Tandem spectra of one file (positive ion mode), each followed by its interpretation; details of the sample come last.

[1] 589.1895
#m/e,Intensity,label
55.0517,1,
82.9166,2,
86.9098,1,
175.0367,3,C8H8NaO3+
219.0628,3,C10H12NaO4+
230.0553,3,C11H11NaO4+•
336.0081,3,C12H9NaO10+•
336.0467,5,
336.1102,2,
351.1046,14,C15H20NaO8+
363.1059,2,
365.1206,10,C16H22NaO8+
386.0002,2,
427.1353,18,C21H24NaO8+
589.1893,100,C27H34NaO13+ (precursor)
Best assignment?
Ion C27H34NaO13+, likely [M+Na]+ of C27H34O13; structure open. (p = 0.97). Retention 4.6 min.

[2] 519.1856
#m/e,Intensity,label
82.9327,7,
85.0289,19,C4H5O2+
125.0602,7,C7H9O2+
129.8822,6,
137.0598,78,C8H9O2+
161.0598,16,C10H9O2+
162.8017,8,
165.0539,17,C9H9O3+
174.8256,6,
203.0708,10,C12H11O3+
203.7900,7,
215.0697,9,C13H11O3+
249.0896,11,
261.0926,10,C18H13O2+
277.0857,27,C18H13O3+
279.1021,9,C18H15O3+
289.0849,36,
299.0626,13,C9H15O11+
306.0876,8,
307.0961,100,C19H15O4+
309.0786,6,
309.1100,34,
313.9264,6,
315.6637,7,
321.1113,81,C20H17O4+
323.1254,7,
325.9370,6,
327.1225,97,C19H19O5+
335.9998,21,
336.0683,7,
339.1232,62,C20H19O5+
357.1343,21,C20H21O6+
425.2522,9,
436.2853,7,
438.4041,7,
448.1508,16,C26H24O7+•
What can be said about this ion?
The ion is C26H31O11+. (p = 0.98). Retention 4.8 min.

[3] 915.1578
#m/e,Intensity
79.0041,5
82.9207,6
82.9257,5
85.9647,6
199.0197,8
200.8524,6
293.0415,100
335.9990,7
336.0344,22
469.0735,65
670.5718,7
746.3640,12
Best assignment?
Unknown. Retention 4.9 min.

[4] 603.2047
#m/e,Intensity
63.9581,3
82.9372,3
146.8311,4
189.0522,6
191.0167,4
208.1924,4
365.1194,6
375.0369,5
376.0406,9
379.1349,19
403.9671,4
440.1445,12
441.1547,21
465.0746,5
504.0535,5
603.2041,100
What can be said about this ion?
Unassigned. Retention 5.0 min.

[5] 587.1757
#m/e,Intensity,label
127.0394,7,C6H7O3+
261.0903,15,C18H13O2+
277.0853,8,C18H13O3+
289.0856,26,C19H13O3+
290.0943,5,
309.1122,24,C19H17O4+
321.1120,100,C20H17O4+
339.1218,5,C20H19O5+
Annotation?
The ion is C29H31O13+. (p = 0.98). Retention 5.1 min.

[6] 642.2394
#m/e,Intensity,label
97.0288,78,C5H5O2+
121.0284,8,C7H5O2+
133.0651,11,C9H9O+
161.0597,100,C10H9O2+
193.0860,90,C11H13O3+
211.0964,4,C11H15O4+
217.0489,18,C12H9O4+
235.0598,4,C12H11O5+
253.0700,7,C12H13O6+
Annotation?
Ion C29H40NO15+, likely [M+NH4]+ of C29H36O15; structure open. Likely class: Organooxygen compounds. (p = 0.99). Retention 5.1 min.
Structure candidates for C29H36O15 [M+NH4]+, most likely first: COc1cc(C=CCO)cc(OC)c1OC1OC(COC2OCC(O)(COC(=O)c3ccc(O)cc3)C2O)C(O)C(O)C1O (in silico) (17%); something else (83%)

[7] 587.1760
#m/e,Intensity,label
127.0388,6,C6H7O3+
261.0913,13,C18H13O2+
277.0857,8,C18H13O3+
289.0854,31,C19H13O3+
290.0925,4,
306.0869,5,
309.1118,29,C19H17O4+
321.1117,100,C20H17O4+
Annotation?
The ion is C29H31O13+. (p = 0.98). Retention 5.1 min.

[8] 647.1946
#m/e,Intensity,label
232.0699,5,
317.0840,32,C11H18NaO9+
437.1064,6,
527.1732,100,C22H32NaO13+
647.1935,36,C29H36NaO15+ (precursor)
Which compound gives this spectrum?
Ion C29H36NaO15+, likely [M+Na]+ of C29H36O15; structure open. (p = 0.99). Retention 5.1 min.

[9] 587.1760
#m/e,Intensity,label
81.0269,8,
90.0807,9,
97.1004,8,C7H13+
261.0908,13,C18H13O2+
289.0852,26,C19H13O3+
309.1126,27,C19H17O4+
321.1127,100,C20H17O4+
Identity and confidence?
The ion is C29H31O13+. (p = 0.98). Retention 5.1 min.

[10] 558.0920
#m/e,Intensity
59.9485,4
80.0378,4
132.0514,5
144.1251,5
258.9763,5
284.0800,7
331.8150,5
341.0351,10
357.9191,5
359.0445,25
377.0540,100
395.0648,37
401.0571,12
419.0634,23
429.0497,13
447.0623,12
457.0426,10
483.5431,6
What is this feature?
Not annotated. Retention 5.1 min.

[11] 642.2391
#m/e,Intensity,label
97.0288,83,C5H5O2+
133.0653,10,C9H9O+
135.9115,6,
161.0597,100,C10H9O2+
193.0862,96,C11H13O3+
217.0491,18,C12H9O4+
236.0047,7,C6H6NO9+
253.0707,11,C12H13O6+
341.6885,8,
379.6983,7,
501.0266,8,
Annotation?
Ion C29H40NO15+, likely [M+NH4]+ of C29H36O15; structure open. Likely class: Organooxygen compounds. (p = 0.98). Retention 5.1 min.
Structure candidates for C29H36O15 [M+NH4]+, most likely first: COc1cc(C=CCO)cc(OC)c1OC1OC(COC2OCC(O)(COC(=O)c3ccc(O)cc3)C2O)C(O)C(O)C1O (in silico) (17%); something else (83%)

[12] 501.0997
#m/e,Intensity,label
181.0106,5,C6H6NaO5+
199.0213,27,C6H8NaO6+
325.0680,100,C16H14NaO6+
501.1002,21,C22H22NaO12+ (precursor)
What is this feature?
Ion C22H22NaO12+, likely [M+Na]+ of C22H22O12; structure open. Likely class: Flavonoids. (p = 0.97). Retention 5.1 min.
Structure candidates for C22H22O12 [M+Na]+, most likely first: Hesperetin 3'-O-glucuronide, COc1ccc(C2CC(=O)c3c(O)cc(O)cc3O2)cc1OC1OC(C(=O)O)C(O)C(O)C1O (13%); Hesperetin 7-O-glucuronide, COc1ccc(C2CC(=O)c3c(O)cc(OC4OC(C(=O)O)C(O)C(O)C4O)cc3O2)cc1O (11%); something else (76%)

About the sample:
Species: Tanacetum parthenium
Mass spectrometer: Orbitrap Fusion
This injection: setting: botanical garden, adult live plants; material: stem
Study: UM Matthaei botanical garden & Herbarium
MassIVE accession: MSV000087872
